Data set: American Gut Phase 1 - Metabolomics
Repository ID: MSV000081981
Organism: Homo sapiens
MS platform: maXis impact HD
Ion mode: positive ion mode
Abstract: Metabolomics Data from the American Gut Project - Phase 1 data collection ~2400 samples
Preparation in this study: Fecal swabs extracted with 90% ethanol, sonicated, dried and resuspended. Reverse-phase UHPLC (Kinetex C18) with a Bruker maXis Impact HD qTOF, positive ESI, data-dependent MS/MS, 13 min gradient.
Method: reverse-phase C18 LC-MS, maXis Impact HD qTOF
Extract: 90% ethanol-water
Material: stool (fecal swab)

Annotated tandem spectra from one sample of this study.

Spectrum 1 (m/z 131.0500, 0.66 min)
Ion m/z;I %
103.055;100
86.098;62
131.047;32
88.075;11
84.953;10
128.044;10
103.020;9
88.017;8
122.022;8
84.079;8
Composition C9H7O+; not identified further.
Possible structures for C9H8O2 [M+H-H2O]+ (probability): Cinnamic acid, O=C(O)C=Cc1ccccc1: 30%; not listed: 70%
Fragment ions: 103.055 C8H7+ loss of CO

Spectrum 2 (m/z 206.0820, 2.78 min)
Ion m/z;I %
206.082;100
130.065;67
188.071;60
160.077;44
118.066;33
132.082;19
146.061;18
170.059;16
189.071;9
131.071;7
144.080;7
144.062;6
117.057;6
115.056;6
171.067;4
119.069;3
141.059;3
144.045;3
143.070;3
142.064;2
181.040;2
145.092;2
C11H11NO3, seen as [M+H]+. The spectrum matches Indolelactic acid, O=C(O)C(O)Cc1c[nH]c2ccccc12 (MSI level 2). (Organoheterocyclic compounds / Indoles and derivatives).
Fragment ions: 118.066 C8H8N+ (piece *c1c[nH]c2ccccc12); 130.065 C9H8N+ indolylmethyl (quinolinium); 132.082 C9H10N+ (piece *Cc1c[nH]c2ccccc12); 144.080 C10H10N+ loss of CH2O3; 146.061 C9H8NO+ loss of C2H4O2; 188.071 C11H10NO2+ loss of H2O; 206.082 precursor

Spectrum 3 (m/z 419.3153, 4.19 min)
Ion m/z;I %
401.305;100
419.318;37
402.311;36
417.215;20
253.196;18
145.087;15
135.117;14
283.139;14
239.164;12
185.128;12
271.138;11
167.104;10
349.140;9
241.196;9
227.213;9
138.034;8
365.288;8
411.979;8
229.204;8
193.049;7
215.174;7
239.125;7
Composition C26H43O4+; not identified further.
Fragment ions: 135.117 C10H15+; 145.087 C7H13O3+; 239.164 C14H23O3+; 241.196 C18H25+; 401.305 C26H41O3+ loss of H2O; 419.318 precursor
